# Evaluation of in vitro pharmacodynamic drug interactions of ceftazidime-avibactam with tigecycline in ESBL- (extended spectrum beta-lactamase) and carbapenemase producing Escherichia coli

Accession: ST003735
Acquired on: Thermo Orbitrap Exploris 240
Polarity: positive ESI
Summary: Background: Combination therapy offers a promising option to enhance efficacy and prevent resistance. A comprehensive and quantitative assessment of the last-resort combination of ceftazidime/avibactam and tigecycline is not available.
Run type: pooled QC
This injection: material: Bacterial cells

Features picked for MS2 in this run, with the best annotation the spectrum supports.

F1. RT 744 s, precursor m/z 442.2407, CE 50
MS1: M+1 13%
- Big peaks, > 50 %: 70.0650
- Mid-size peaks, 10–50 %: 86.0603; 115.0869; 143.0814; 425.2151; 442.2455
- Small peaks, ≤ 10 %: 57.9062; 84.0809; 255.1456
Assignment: Ion formula C18H32N7O6+; adduct and structure open. Likely class: Polypeptides.
Assigned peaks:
- m/z 70.0650 C4H8N+
- m/z 84.0809 C5H10N+
- m/z 86.0603 C4H8NO+
- m/z 115.0869 C5H11N2O+
- m/z 143.0814 C6H11N2O2+
- m/z 255.1456 C11H19N4O3+
- m/z 425.2151 C18H29N6O6+
- m/z 442.2455 C18H32N7O6+ precursor

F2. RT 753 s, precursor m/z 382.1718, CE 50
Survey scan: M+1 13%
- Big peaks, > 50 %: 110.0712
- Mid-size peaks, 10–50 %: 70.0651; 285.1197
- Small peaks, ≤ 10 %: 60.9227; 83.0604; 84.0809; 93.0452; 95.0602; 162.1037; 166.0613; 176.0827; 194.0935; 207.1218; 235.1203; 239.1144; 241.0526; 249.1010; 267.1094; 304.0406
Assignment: Ion formula C16H24N5O6+; adduct and structure open. Likely class: Polypeptides.
Assigned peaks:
- m/z 70.0651 C4H8N+
- m/z 83.0604 C4H7N2+
- m/z 84.0809 C5H10N+
- m/z 95.0602 C5H7N2+
- m/z 110.0712 C5H8N3+
- m/z 166.0613 C7H8N3O2+
- m/z 239.1144 C10H15N4O3+
- m/z 267.1094 C11H15N4O4+
- m/z 285.1197 C11H17N4O5+

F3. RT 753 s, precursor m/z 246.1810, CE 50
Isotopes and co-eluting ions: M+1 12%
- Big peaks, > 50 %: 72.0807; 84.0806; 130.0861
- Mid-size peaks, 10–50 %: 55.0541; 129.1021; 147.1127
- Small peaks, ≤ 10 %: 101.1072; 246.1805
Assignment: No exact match. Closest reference: isoleucyl-lysine, CCC(C)C(N)C(=O)NC(CCCCN)C(=O)O ([M+H]+ 260.1969), shifted by -14.0157 (-CH2). Likely C11H23N3O3, observed as [M+H]+. The scaffold is a hypothesis.
Assigned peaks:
- m/z 55.0541 C4H7+
- m/z 72.0807 C4H10N+
- m/z 84.0806 C5H10N+
- m/z 101.1072 C5H13N2+
- m/z 129.1021 C6H13N2O+
- m/z 130.0861 C6H12NO2+
- m/z 147.1127 C6H15N2O2+
- m/z 246.1805 C11H24N3O3+ precursor

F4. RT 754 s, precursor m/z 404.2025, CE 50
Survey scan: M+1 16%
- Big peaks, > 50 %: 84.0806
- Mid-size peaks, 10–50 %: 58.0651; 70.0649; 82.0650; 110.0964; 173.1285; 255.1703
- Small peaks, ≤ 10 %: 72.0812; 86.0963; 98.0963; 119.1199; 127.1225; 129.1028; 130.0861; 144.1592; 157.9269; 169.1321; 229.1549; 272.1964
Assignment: Level 4: C17H29N3O8 | [M+H]+.
Assigned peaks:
- m/z 58.0651 C3H8N+
- m/z 70.0649 C4H8N+
- m/z 72.0812 C4H10N+
- m/z 82.0650 C5H8N+
- m/z 84.0806 C5H10N+
- m/z 86.0963 C5H12N+
- m/z 98.0963 C6H12N+
- m/z 110.0964 C7H12N+
- m/z 127.1225 C7H15N2+
- m/z 129.1028 C6H13N2O+
- m/z 130.0861 C6H12NO2+
- m/z 173.1285 C8H17N2O2+
- m/z 229.1549 C11H21N2O3+
- m/z 255.1703 C13H23N2O3+
- m/z 272.1964 C13H26N3O3+

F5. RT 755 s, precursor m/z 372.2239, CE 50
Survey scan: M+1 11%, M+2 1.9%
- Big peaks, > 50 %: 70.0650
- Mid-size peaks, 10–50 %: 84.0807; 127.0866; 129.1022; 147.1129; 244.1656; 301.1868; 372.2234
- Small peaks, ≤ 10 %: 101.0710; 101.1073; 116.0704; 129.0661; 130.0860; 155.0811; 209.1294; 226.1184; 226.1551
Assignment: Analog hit: alanylprolyllysine | CC(N)C(=O)N1CCCC1C(=O)NC(CCCCN)C(=O)O | [M+H]+ | delta +57.0215 | +C2H3NO. Formula C16H29N5O5, [M+H]+. The scaffold is a hypothesis.
Assigned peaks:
- m/z 70.0650 C4H8N+
- m/z 84.0807 C5H10N+
- m/z 101.1073 C5H13N2+
- m/z 116.0704 C5H10NO2+
- m/z 127.0866 C6H11N2O+
- m/z 129.1022 C6H13N2O+
- m/z 130.0860 C6H12NO2+
- m/z 147.1129 C6H15N2O2+
- m/z 155.0811 C7H11N2O2+
- m/z 226.1184 C10H16N3O3+
- m/z 226.1551 C11H20N3O2+
- m/z 244.1656 C11H22N3O3+
- m/z 301.1868 C13H25N4O4+
- m/z 372.2234 C16H30N5O5+ precursor

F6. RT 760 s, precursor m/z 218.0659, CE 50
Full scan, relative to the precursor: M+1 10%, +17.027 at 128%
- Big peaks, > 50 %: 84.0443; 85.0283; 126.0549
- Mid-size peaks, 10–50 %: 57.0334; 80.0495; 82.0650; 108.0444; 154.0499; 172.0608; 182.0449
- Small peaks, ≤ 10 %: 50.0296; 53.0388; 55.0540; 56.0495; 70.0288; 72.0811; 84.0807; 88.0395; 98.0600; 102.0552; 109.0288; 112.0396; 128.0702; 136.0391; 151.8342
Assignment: Ion formula C8H12NO6+; adduct and structure open.
Assigned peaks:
- m/z 56.0495 C3H6N+
- m/z 57.0334 C3H5O+
- m/z 80.0495 C5H6N+
- m/z 82.0650 C5H8N+
- m/z 84.0443 C4H6NO+
- m/z 85.0283 C4H5O2+
- m/z 102.0552 C4H8NO2+
- m/z 108.0444 C6H6NO+
- m/z 126.0549 C6H8NO2+
- m/z 136.0391 C7H6NO2+
- m/z 154.0499 C7H8NO3+
- m/z 172.0608 C7H10NO4+
- m/z 182.0449 C8H8NO4+

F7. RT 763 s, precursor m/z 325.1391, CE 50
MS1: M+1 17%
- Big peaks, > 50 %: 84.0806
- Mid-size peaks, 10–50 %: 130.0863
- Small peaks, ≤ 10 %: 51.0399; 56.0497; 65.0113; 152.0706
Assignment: Tentative composition C15H21N2O6+.
Assigned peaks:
- m/z 56.0497 C3H6N+
- m/z 84.0806 C5H10N+
- m/z 130.0863 C6H12NO2+
- m/z 152.0706 C8H10NO2+

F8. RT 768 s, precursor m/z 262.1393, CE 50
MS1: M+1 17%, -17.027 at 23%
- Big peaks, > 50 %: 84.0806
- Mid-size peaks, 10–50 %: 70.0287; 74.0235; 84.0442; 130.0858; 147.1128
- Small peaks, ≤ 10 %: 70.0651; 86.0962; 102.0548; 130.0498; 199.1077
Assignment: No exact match. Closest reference: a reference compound, NC(CCCCNC(=O)CCC(N)C(=O)O)C(=O)O ([M+H]+ 276.1554), shifted by -14.0157 (-CH2). Formula C10H19N3O5, [M+H]+. Treat the relationship as a lead only.
Assigned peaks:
- m/z 70.0287 C3H4NO+
- m/z 70.0651 C4H8N+
- m/z 84.0442 C4H6NO+
- m/z 84.0806 C5H10N+
- m/z 102.0548 C4H8NO2+
- m/z 130.0498 C5H8NO3+
- m/z 130.0858 C6H12NO2+
- m/z 147.1128 C6H15N2O2+
- m/z 199.1077 C9H15N2O3+

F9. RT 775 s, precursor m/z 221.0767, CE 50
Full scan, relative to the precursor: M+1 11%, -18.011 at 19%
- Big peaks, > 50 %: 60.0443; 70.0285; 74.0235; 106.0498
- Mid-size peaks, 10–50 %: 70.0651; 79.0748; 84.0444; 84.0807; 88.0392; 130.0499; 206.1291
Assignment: Ion C7H13N2O6+, likely [M+H]+ of C7H12N2O6; structure open. Likely class: Carboxylic acids and derivatives.
Chance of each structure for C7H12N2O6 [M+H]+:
- beta-Aspartylserine, NC(CC(=O)NC(CO)C(=O)O)C(=O)O, p=43%
- none of these, p=57%
Assigned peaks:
- m/z 60.0443 C2H6NO+
- m/z 70.0285 C3H4NO+
- m/z 70.0651 C4H8N+
- m/z 74.0235 C2H4NO2+
- m/z 84.0444 C4H6NO+
- m/z 84.0807 C5H10N+
- m/z 88.0392 C3H6NO2+
- m/z 106.0498 C3H8NO3+
- m/z 130.0499 C5H8NO3+

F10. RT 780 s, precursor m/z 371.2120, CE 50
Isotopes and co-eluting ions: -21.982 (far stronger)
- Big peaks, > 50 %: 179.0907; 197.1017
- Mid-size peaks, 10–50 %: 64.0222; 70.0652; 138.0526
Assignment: Ion formula C12H28N8NaO4+; adduct and structure open. Likely class: Carboxylic acids and derivatives.
Assigned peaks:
- m/z 70.0652 C4H8N+
- m/z 179.0907 C6H12N4NaO+

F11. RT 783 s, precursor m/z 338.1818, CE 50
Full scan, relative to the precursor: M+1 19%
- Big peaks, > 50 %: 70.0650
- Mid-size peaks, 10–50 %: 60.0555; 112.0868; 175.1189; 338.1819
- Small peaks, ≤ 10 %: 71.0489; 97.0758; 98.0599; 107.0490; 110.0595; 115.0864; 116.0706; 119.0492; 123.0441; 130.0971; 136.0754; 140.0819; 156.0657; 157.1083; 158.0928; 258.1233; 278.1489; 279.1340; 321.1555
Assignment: Ion formula C15H24N5O4+; adduct and structure open.
Assigned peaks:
- m/z 70.0650 C4H8N+
- m/z 112.0868 C5H10N3+
- m/z 136.0754 C8H10NO+
- m/z 175.1189 C6H15N4O2+
- m/z 321.1555 C15H21N4O4+
- m/z 338.1819 C15H24N5O4+ precursor

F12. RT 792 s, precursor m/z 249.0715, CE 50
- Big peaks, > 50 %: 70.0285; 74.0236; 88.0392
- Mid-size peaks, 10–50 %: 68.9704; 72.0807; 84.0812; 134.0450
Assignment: [M+H]+ of C8H12N2O7. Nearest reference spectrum Aspartyl-Aspartate, NC(CC(=O)O)C(=O)NC(CC(=O)O)C(=O)O; the fit is partial, so an isomer is as likely.
Assigned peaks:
- m/z 70.0285 C3H4NO+
- m/z 72.0807 C4H10N+
- m/z 74.0236 C2H4NO2+
- m/z 84.0812 C5H10N+
- m/z 88.0392 C3H6NO2+
- m/z 134.0450 C4H8NO4+

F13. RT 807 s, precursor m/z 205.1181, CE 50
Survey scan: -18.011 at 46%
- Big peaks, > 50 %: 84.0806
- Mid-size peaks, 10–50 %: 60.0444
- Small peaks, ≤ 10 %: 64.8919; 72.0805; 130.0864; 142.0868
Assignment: Ion formula C8H17N2O4+; adduct and structure open. Likely class: Carboxylic acids and derivatives.
Assigned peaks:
- m/z 60.0444 C2H6NO+
- m/z 72.0805 C4H10N+
- m/z 84.0806 C5H10N+
- m/z 130.0864 C6H12NO2+
- m/z 142.0868 C7H12NO2+

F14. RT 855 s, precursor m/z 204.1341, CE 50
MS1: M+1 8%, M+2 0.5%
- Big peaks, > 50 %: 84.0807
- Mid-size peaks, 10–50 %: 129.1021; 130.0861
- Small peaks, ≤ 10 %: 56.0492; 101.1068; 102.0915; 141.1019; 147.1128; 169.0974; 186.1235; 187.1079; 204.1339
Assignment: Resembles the [M+H]+ spectrum of N2-Formyl Lysine (NCCCCC(N=CO)C(=O)O, m/z 175.1077); the precursor differs by +CH3N. Formula C8H17N3O3, [M+H]+.
Assigned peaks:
- m/z 84.0807 C5H10N+
- m/z 101.1068 C5H13N2+
- m/z 102.0915 C5H12NO+
- m/z 129.1021 C6H13N2O+
- m/z 130.0861 C6H12NO2+
- m/z 141.1019 C7H13N2O+
- m/z 147.1128 C6H15N2O2+
- m/z 169.0974 C8H13N2O2+
- m/z 186.1235 C8H16N3O2+
- m/z 187.1079 C8H15N2O3+
- m/z 204.1339 C8H18N3O3+ precursor

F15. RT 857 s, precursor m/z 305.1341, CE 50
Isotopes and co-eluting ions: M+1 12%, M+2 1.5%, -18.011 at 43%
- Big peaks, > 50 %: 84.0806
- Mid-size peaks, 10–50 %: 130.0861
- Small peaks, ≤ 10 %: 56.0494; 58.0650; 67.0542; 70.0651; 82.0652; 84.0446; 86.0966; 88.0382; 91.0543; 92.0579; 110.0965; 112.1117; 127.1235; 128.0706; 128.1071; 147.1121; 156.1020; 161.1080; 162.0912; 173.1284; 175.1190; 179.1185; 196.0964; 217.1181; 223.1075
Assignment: Ion C12H21N2O7+, likely [M+H]+ of C12H20N2O7; structure open. Likely class: Carboxylic acids and derivatives.
Chance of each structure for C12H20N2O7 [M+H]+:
- CC(=O)NC(CCCCNC(CC(=O)O)C(=O)O)C(=O)O, p=24%
- none of these, p=76%
Assigned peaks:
- m/z 56.0494 C3H6N+
- m/z 58.0650 C3H8N+
- m/z 70.0651 C4H8N+
- m/z 84.0806 C5H10N+
- m/z 112.1117 C7H14N+
- m/z 130.0861 C6H12NO2+
- m/z 162.0912 C10H12NO+
- m/z 173.1284 C8H17N2O2+

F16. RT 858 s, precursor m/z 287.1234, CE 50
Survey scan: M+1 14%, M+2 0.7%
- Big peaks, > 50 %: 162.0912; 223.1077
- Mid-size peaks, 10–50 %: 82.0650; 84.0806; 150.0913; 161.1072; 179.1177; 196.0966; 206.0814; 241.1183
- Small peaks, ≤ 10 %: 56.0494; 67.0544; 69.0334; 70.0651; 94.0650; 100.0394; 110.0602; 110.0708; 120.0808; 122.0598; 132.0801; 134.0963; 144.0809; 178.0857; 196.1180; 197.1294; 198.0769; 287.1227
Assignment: Ion formula C12H19N2O6+; adduct and structure open. Likely class: Carboxylic acids and derivatives.
Chance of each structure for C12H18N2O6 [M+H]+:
- NC(CCCCn1c(CO)cc(O)c1C(=O)O)C(=O)O (in silico), p=11%
- none of these, p=89%
Assigned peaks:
- m/z 56.0494 C3H6N+
- m/z 82.0650 C5H8N+
- m/z 84.0806 C5H10N+
- m/z 134.0963 C9H12N+
- m/z 144.0809 C10H10N+
- m/z 150.0913 C9H12NO+
- m/z 161.1072 C10H13N2+
- m/z 162.0912 C10H12NO+
- m/z 178.0857 C10H12NO2+
- m/z 179.1177 C10H15N2O+
- m/z 196.0966 C10H14NO3+
- m/z 206.0814 C11H12NO3+
- m/z 223.1077 C11H15N2O3+
- m/z 241.1183 C11H17N2O4+
- m/z 287.1227 C12H19N2O6+ precursor

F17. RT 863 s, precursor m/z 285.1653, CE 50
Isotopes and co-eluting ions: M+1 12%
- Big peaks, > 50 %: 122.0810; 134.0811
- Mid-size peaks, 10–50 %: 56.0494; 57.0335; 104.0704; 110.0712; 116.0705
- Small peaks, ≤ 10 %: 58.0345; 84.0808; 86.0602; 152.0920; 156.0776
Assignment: Ion C10H25N2O7+, likely [M+H]+ of C10H24N2O7; structure open.
Chance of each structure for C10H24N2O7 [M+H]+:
- OCC(CO)(CO)NCOCNC(CO)(CO)CO (in silico), p=13%
- none of these, p=87%
Assigned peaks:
- m/z 56.0494 C3H6N+
- m/z 57.0335 C3H5O+
- m/z 84.0808 C5H10N+
- m/z 86.0602 C4H8NO+
- m/z 104.0704 C4H10NO2+
- m/z 116.0705 C5H10NO2+
- m/z 122.0810 C4H12NO3+
- m/z 134.0811 C5H12NO3+
- m/z 152.0920 C5H14NO4+

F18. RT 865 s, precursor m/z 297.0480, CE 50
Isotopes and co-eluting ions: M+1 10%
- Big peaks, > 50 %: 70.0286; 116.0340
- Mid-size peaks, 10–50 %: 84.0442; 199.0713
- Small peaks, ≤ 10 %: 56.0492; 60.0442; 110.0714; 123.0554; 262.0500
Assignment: Tentative composition C8H14N2O8P+.
Chance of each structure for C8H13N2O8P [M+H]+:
- O=C1CCC(C(=O)NC(COP(=O)(O)O)C(=O)O)N1 (in silico), p=16%
- none of these, p=84%
Assigned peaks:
- m/z 70.0286 C3H4NO+
- m/z 84.0442 C4H6NO+
- m/z 116.0340 C4H6NO3+
- m/z 199.0713 C8H11N2O4+

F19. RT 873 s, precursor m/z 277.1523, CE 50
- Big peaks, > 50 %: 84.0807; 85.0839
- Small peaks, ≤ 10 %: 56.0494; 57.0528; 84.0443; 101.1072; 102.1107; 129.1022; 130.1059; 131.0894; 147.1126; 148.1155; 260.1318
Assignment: Ion formula C13H22N2NaO3+; adduct and structure open. Another ion of the same compound would help confirm this.
Assigned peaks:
- m/z 56.0494 C3H6N+
- m/z 84.0807 C5H10N+
- m/z 129.1022 C6H13N2O+

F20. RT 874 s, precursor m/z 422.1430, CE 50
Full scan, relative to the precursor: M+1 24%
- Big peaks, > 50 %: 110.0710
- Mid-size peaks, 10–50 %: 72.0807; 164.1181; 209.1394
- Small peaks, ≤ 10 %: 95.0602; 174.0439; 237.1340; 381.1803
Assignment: Ion C14H25N5O8P+, likely [M+H]+ of C14H24N5O8P; structure open. Likely class: Carboxylic acids and derivatives.
Chance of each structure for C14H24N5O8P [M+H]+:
- CC(C)C(NC(=O)C(N)Cc1cnc[nH]1)C(=O)NC(COP(=O)(O)O)C(=O)O (in silico), p=20%
- none of these, p=80%
Assigned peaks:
- m/z 72.0807 C4H10N+
- m/z 95.0602 C5H7N2+
- m/z 110.0710 C5H8N3+
- m/z 164.1181 C9H14N3+
- m/z 209.1394 C10H17N4O+
